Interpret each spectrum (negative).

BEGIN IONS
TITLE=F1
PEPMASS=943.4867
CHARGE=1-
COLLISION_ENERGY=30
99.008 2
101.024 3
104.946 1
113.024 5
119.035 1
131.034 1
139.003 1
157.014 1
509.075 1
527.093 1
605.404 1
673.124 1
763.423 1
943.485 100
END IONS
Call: Ion C47H75O19-, likely [M-H]- of C47H76O19; structure open. Observed at 207 s.
Annotated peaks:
943.485: C47H75O19- (precursor)
763.423: C41H63O13-
605.404: C35H57O8-
509.075: C18H21O17-
157.014: C6H5O5-
131.034: C5H7O4-
119.035: C4H7O4-
113.024: C5H5O3-
101.024: C4H5O3-
99.008: C4H3O3-

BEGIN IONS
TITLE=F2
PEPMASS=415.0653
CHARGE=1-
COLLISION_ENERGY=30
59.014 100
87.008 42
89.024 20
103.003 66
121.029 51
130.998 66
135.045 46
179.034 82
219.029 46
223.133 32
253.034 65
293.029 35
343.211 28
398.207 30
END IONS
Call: Ion C20H15O10-, likely [M-H]- of C20H16O10; structure open. Observed at 219 s.
Chance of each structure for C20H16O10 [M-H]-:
O=C(C=Cc1ccc(O)c(O)c1)OC(C(=O)O)C(OC(=O)c1ccccc1)C(=O)O (in silico) 0.20
other 0.80
Annotated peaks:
293.029: C13H9O8-
253.034: C11H9O7-
219.029: C11H7O5-
179.034: C9H7O4-
135.045: C8H7O2-
130.998: C4H3O5-
121.029: C7H5O2-
103.003: C3H3O4-
89.024: C3H5O3-
87.008: C3H3O3-
59.014: C2H3O2-

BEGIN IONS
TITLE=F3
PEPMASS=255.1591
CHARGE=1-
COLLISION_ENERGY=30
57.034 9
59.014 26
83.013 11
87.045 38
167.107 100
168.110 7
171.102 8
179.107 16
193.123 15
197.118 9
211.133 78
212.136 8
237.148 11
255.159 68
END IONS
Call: Ion formula C14H23O4-; adduct and structure open. Observed at 216 s.
Annotated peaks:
255.159: C14H23O4- (precursor)
237.148: C14H21O3- (loss of H2O)
211.133: C12H19O3- (loss of C2H4O)
197.118: C11H17O3- (loss of C3H6O)
193.123: C12H17O2- (loss of C2H6O2)
179.107: C11H15O2- (loss of C3H8O2)
171.102: C9H15O3- (loss of C5H8O)
167.107: C10H15O2- (loss of C4H8O2)
87.045: C4H7O2-
83.013: C4H3O2-
59.014: C2H3O2-
57.034: C3H5O-

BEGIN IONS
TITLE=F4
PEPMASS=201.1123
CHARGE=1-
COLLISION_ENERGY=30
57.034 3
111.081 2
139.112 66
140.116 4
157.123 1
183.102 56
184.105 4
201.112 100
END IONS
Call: Level 2: Sebacic acid | C10H18O4 | [M-H]- | O=C(O)CCCCCCCCC(=O)O. Class: Lipids and lipid-like molecules > Fatty Acyls. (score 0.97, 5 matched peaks). Observed at 211 s.
Annotated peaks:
201.112: C10H17O4- (precursor)
183.102: C10H15O3- (loss of H2O)
157.123: C9H17O2- (loss of CO2)
139.112: C9H15O- (loss of CH2O3)
111.081: C7H11O- (loss of C3H6O3)
57.034: C3H5O-

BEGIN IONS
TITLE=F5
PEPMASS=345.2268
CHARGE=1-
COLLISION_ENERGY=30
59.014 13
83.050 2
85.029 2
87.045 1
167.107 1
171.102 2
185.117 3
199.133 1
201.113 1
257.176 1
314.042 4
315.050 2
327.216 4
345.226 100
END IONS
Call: Ion formula C18H33O6-; adduct and structure open. Observed at 210 s.
Annotated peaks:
345.226: C18H33O6- (precursor)
327.216: C18H31O5- (loss of H2O)
201.113: C10H17O4-
199.133: C11H19O3-
185.117: C10H17O3-
171.102: C9H15O3-
167.107: C10H15O2-
87.045: C4H7O2-
85.029: C4H5O2-
83.050: C5H7O-
59.014: C2H3O2-

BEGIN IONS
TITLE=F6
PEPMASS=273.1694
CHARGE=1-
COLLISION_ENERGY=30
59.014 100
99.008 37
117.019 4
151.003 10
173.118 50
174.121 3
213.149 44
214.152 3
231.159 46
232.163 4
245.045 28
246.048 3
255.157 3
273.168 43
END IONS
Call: Ion formula C14H25O5-; adduct and structure open. Observed at 218 s.
Annotated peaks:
273.168: C14H25O5- (precursor)
231.159: C12H23O4- (loss of C2H2O)
213.149: C12H21O3- (loss of C2H4O2)
173.118: C9H17O3-
117.019: C4H5O4-
99.008: C4H3O3-
59.014: C2H3O2-

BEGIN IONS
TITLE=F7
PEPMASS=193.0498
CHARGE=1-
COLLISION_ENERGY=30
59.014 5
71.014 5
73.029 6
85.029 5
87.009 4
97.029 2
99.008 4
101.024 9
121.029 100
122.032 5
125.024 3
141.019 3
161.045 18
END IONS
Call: Ion formula C10H9O4-; adduct and structure open. Observed at 205 s.
Annotated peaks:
121.029: C7H5O2- (loss of C3H4O2)
101.024: C4H5O3- (loss of C6H4O)
99.008: C4H3O3- (loss of C6H6O)
85.029: C4H5O2-
73.029: C3H5O2-
71.014: C3H3O2-
59.014: C2H3O2-

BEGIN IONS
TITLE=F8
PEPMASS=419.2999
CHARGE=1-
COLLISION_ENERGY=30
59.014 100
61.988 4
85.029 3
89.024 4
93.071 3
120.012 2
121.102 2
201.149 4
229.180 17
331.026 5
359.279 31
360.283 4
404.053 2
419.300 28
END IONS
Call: Level 4: C22H43O7-. Observed at 215 s.
Annotated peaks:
419.300: C22H43O7- (precursor)
359.279: C20H39O5- (loss of C2H4O2)
229.180: C13H25O3-
201.149: C11H21O3-
59.014: C2H3O2-

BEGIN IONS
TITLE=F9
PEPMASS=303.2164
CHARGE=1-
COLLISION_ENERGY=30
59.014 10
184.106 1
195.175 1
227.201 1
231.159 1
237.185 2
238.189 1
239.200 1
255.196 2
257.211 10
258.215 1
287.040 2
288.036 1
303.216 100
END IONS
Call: Ion formula C16H31O5-; adduct and structure open. Observed at 215 s.
Annotated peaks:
303.216: C16H31O5- (precursor)
257.211: C15H29O3- (loss of CH2O2)
255.196: C15H27O3- (loss of CH4O2)
239.200: C15H27O2- (loss of CH2O2 + H2O)
237.185: C15H25O2- (loss of CH6O3)
231.159: C12H23O4- (loss of C4H8O)
227.201: C14H27O2- (loss of C2H4O3)
195.175: C13H23O-
59.014: C2H3O2-

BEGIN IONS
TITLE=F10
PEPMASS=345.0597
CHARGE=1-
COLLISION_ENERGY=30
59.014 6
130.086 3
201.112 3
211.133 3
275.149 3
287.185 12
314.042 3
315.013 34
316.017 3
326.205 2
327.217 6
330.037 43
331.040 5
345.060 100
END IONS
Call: Ion formula C17H13O8-; adduct and structure open. Observed at 213 s.
Annotated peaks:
345.060: C17H13O8- (precursor)
330.037: C16H10O8-•
59.014: C2H3O2-

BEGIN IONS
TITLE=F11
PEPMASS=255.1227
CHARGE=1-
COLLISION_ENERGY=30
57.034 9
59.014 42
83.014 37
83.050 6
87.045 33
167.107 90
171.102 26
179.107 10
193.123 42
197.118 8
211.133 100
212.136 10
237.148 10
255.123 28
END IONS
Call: Ion formula C13H19O5-; adduct and structure open. Observed at 217 s.
Annotated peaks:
255.123: C13H19O5- (precursor)
211.133: C12H19O3- (loss of CO2)
197.118: C11H17O3- (loss of C2H2O2)
193.123: C12H17O2- (loss of CH2O3)
179.107: C11H15O2- (loss of C2H4O3)
171.102: C9H15O3- (loss of C4H4O2)
167.107: C10H15O2- (loss of C3H4O3)
87.045: C4H7O2-
83.050: C5H7O-
83.014: C4H3O2-
59.014: C2H3O2-
57.034: C3H5O-

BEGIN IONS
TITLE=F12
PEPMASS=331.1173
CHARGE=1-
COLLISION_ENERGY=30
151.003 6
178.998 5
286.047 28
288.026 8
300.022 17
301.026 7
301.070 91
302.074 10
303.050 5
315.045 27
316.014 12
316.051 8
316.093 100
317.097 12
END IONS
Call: Ion C18H19O6-, likely [M-H]- of C18H20O6; structure open. Observed at 216 s.
Annotated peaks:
316.093: C17H16O6-•
301.070: C16H13O6- (loss of C2H6)

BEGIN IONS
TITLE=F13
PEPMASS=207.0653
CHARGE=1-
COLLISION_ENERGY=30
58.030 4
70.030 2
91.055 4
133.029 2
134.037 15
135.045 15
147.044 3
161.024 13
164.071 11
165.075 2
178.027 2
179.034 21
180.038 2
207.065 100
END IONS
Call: [M-H]- of C11H12O4. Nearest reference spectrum Ethyl caffeate, CCOC(=O)C=Cc1ccc(O)c(O)c1; the fit is partial, so an isomer is as likely. Class: Phenylpropanoids and polyketides > Cinnamic acids and derivatives. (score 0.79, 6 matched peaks). Observed at 209 s.
Annotated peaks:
207.065: C11H11O4- (precursor)
179.034: C9H7O4- (loss of C2H4)
178.027: C9H6O4-•
161.024: C9H5O3- (loss of C2H6O)
135.045: C8H7O2- (loss of C3H4O2)
134.037: C8H6O2-•
133.029: C8H5O2- (loss of C3H6O2)

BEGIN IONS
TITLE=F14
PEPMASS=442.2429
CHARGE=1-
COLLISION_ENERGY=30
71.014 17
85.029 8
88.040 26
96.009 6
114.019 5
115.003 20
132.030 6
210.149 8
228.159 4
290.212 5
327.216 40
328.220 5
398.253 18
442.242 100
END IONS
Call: Ion formula C22H36NO8-; adduct and structure open. Class: Carboxylic acids and derivatives. Observed at 216 s.
Annotated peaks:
442.242: C22H36NO8- (precursor)
398.253: C21H36NO6- (loss of CO2)
327.216: C18H31O5-
290.212: C18H28NO2-
228.159: C12H22NO3-
210.149: C12H20NO2-
132.030: C4H6NO4-
115.003: C4H3O4-
114.019: C4H4NO3-
96.009: C4H2NO2-
88.040: C3H6NO2-
85.029: C4H5O2-
71.014: C3H3O2-

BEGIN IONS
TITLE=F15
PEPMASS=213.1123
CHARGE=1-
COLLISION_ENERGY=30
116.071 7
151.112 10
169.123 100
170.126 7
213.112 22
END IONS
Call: Ion C11H17O4-, likely [M-H]- of C11H18O4; structure open. Observed at 222 s.
Annotated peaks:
213.112: C11H17O4- (precursor)
169.123: C10H17O2- (loss of CO2)
151.112: C10H15O- (loss of CH2O3)

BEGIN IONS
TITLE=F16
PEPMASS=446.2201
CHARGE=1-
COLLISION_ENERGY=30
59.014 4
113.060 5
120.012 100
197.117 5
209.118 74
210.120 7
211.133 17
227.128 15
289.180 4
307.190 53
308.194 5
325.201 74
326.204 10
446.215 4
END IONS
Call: Ion formula C21H36NO7S-; adduct and structure open. Observed at 220 s.
Annotated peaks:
446.215: C21H36NO7S- (precursor)
325.201: C18H29O5-
307.190: C18H27O4-
289.180: C18H25O3-
227.128: C12H19O4-
211.133: C12H19O3-
209.118: C12H17O3-
197.117: C11H17O3-
120.012: C3H6NO2S-
113.060: C6H9O2-

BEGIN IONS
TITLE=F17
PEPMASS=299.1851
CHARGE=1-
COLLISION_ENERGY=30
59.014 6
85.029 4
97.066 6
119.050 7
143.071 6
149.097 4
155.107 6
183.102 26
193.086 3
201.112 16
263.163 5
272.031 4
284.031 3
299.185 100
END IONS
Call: Ion formula C16H27O5-; adduct and structure open. Class: Fatty Acyls. Observed at 205 s.
Annotated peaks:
299.185: C16H27O5- (precursor)
263.163: C16H23O3- (loss of 2 H2O)
201.112: C10H17O4- (loss of C6H10O)
183.102: C10H15O3-
155.107: C9H15O2-
149.097: C10H13O-
143.071: C7H11O3-
119.050: C8H7O-
97.066: C6H9O-
85.029: C4H5O2-
59.014: C2H3O2-

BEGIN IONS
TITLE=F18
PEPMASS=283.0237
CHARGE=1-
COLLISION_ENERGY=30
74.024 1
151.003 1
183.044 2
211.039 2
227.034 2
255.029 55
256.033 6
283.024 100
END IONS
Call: Ion C15H7O6-, likely [M-H]- of C15H8O6; structure open. Observed at 218 s.
Annotated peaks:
283.024: C15H7O6- (precursor)
227.034: C13H7O4- (loss of C2O2)
211.039: C13H7O3- (loss of C2O3)

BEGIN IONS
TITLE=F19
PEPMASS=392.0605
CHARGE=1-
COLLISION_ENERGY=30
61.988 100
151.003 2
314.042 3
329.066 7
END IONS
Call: Level 4: C17H14NO10-. Observed at 212 s.

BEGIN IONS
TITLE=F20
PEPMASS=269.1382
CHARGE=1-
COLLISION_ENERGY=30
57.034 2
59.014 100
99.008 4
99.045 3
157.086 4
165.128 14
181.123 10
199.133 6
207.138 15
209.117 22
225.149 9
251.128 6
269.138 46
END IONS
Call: Ion formula C14H21O5-; adduct and structure open. Observed at 212 s.
Annotated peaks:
269.138: C14H21O5- (precursor)
251.128: C14H19O4- (loss of H2O)
225.149: C13H21O3- (loss of CO2)
209.117: C12H17O3- (loss of C2H4O2)
207.138: C13H19O2- (loss of CH2O3)
199.133: C11H19O3- (loss of C3H2O2)
181.123: C11H17O2- (loss of C3H4O3)
165.128: C11H17O-
157.086: C8H13O3-
59.014: C2H3O2-

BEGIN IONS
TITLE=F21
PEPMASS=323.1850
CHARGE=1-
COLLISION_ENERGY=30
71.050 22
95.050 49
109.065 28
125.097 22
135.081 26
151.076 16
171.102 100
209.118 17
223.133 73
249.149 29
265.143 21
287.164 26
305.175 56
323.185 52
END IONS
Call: Ion formula C18H27O5-; adduct and structure open. Observed at 221 s.
Annotated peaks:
323.185: C18H27O5- (precursor)
305.175: C18H25O4- (loss of H2O)
287.164: C18H23O3- (loss of 2 H2O)
265.143: C15H21O4- (loss of C3H6O)
249.149: C15H21O3- (loss of C3H6O2)
223.133: C13H19O3-
209.118: C12H17O3-
171.102: C9H15O3-
151.076: C9H11O2-
135.081: C9H11O-
125.097: C8H13O-
109.065: C7H9O-
95.050: C6H7O-
71.050: C4H7O-

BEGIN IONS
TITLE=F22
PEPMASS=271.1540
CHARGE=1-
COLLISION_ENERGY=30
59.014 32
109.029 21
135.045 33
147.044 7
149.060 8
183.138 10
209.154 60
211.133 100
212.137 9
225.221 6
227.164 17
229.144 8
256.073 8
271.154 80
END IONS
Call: Ion formula C14H23O5-; adduct and structure open. Observed at 223 s.
Annotated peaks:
271.154: C14H23O5- (precursor)
229.144: C12H21O4- (loss of C2H2O)
227.164: C13H23O3- (loss of CO2)
211.133: C12H19O3- (loss of C2H4O2)
209.154: C13H21O2- (loss of CH2O3)
183.138: C11H19O2- (loss of C3H4O3)
149.060: C9H9O2-
147.044: C9H7O2-
135.045: C8H7O2-
109.029: C6H5O2-
59.014: C2H3O2-

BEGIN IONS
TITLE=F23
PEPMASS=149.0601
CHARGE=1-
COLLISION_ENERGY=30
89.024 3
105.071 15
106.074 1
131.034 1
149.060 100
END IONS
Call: Ion C9H9O2-, likely [M-H]- of C9H10O2; structure open. Observed at 212 s.
Chance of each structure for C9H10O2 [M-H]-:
Hydrocinnamic acid, O=C(O)CCc1ccccc1 0.22
2,4-dimethylbenzoic acid, Cc1ccc(C(=O)O)c(C)c1 0.10
3,4-Dimethylbenzoic acid, Cc1ccc(C(=O)O)cc1C 0.09
2,3-dimethylbenzoic acid, Cc1cccc(C(=O)O)c1C 0.08
3,5-dimethylbenzoic acid, Cc1cc(C)cc(C(=O)O)c1 0.06
other 0.45
Annotated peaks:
149.060: C9H9O2- (precursor)
105.071: C8H9- (loss of CO2)

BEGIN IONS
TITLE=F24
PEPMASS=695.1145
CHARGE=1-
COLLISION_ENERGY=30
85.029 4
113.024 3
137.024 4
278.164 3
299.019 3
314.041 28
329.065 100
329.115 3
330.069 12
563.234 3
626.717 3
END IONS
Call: Ion formula C34H28ClO14-; adduct and structure open. This ion alone may not settle the call. Observed at 213 s.
Annotated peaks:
329.065: C17H13O7-
314.041: C16H10O7-•
137.024: C7H5O3-

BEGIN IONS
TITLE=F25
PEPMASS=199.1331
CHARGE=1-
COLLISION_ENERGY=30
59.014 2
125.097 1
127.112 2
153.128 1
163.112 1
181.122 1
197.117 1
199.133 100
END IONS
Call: Ion formula C11H19O3-; adduct and structure open. Observed at 217 s.
Annotated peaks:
199.133: C11H19O3- (precursor)
181.122: C11H17O2- (loss of H2O)
163.112: C11H15O- (loss of 2 H2O)
153.128: C10H17O- (loss of CH2O2)
127.112: C8H15O- (loss of C3H4O2)
125.097: C8H13O- (loss of C3H6O2)
59.014: C2H3O2-

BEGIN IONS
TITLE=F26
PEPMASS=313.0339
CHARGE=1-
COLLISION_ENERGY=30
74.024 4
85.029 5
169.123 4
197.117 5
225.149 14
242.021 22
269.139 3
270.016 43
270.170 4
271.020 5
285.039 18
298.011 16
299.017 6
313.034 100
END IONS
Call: Ion C16H9O7-, likely [M-H]- of C16H10O7; structure open. Observed at 216 s.
Annotated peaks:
313.034: C16H9O7- (precursor)
285.039: C15H9O6- (loss of CO)

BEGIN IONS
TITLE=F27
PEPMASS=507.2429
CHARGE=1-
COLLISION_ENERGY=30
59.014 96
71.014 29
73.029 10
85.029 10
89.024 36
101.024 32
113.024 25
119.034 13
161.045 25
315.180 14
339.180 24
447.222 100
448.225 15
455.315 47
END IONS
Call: Ion C23H39O12-, likely [M+CH3COO]- of C21H36O10; structure open. Class: Prenol lipids. Observed at 210 s.
Annotated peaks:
447.222: C21H35O10- (loss of C2H4O2)
339.180: C18H27O6-
315.180: C16H27O6-
161.045: C6H9O5-
119.034: C4H7O4-
113.024: C5H5O3-
101.024: C4H5O3-
89.024: C3H5O3-
85.029: C4H5O2-
73.029: C3H5O2-
71.014: C3H3O2-
59.014: C2H3O2-

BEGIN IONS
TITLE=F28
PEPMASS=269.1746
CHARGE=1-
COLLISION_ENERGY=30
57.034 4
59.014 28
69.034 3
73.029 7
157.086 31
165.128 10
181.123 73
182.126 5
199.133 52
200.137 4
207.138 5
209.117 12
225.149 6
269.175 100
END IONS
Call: Ion formula C15H25O4-; adduct and structure open. Observed at 210 s.
Annotated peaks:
269.175: C15H25O4- (precursor)
225.149: C13H21O3- (loss of C2H4O)
209.117: C12H17O3- (loss of C3H8O)
207.138: C13H19O2- (loss of C2H6O2)
199.133: C11H19O3- (loss of C4H6O)
181.123: C11H17O2- (loss of C4H8O2)
165.128: C11H17O-
157.086: C8H13O3-
73.029: C3H5O2-
59.014: C2H3O2-
57.034: C3H5O-

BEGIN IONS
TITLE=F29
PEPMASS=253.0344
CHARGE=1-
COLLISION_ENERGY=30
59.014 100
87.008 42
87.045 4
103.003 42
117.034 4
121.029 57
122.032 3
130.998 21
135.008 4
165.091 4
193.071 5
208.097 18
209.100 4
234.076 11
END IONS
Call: Ion formula C11H9O7-; adduct and structure open. Class: Benzene and substituted derivatives. Observed at 207 s.
Annotated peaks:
130.998: C4H3O5-
121.029: C7H5O2-
117.034: C8H5O-
103.003: C3H3O4-
87.008: C3H3O3-
59.014: C2H3O2-

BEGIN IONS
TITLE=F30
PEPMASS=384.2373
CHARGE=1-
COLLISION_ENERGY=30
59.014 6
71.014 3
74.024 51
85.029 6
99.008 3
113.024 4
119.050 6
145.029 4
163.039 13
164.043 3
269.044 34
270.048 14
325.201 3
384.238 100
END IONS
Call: Ion C20H34NO6-, likely [M-H]- of C20H35NO6; structure open. Class: Carboxylic acids and derivatives. Observed at 214 s.
Annotated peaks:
384.238: C20H34NO6- (precursor)
325.201: C18H29O5- (loss of C2H5NO)
163.039: C9H7O3-
145.029: C9H5O2-
119.050: C8H7O-
113.024: C5H5O3-
99.008: C4H3O3-
85.029: C4H5O2-
74.024: C2H4NO2-
71.014: C3H3O2-
59.014: C2H3O2-

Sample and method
Sample origin: Medicago sativa (alfalfa silage)
Mass spectrometer: Thermo Orbitrap Exploris 120
Preparation in this study: Freeze-dried silage extracted with methanol:acetonitrile:water (2:2:1) with internal standards, sonicated. Kinetex C18 UPLC, Orbitrap Exploris 120, positive and negative ESI, data-dependent MS/MS.
Study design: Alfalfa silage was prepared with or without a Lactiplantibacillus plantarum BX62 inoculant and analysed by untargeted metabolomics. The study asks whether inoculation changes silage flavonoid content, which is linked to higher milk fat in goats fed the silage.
Sample: treatment: Lactiplantibacillus plantarum BX62 inoculation; material: alfalfa silage; method: negative mode; sample source: BX62 Silage
Project: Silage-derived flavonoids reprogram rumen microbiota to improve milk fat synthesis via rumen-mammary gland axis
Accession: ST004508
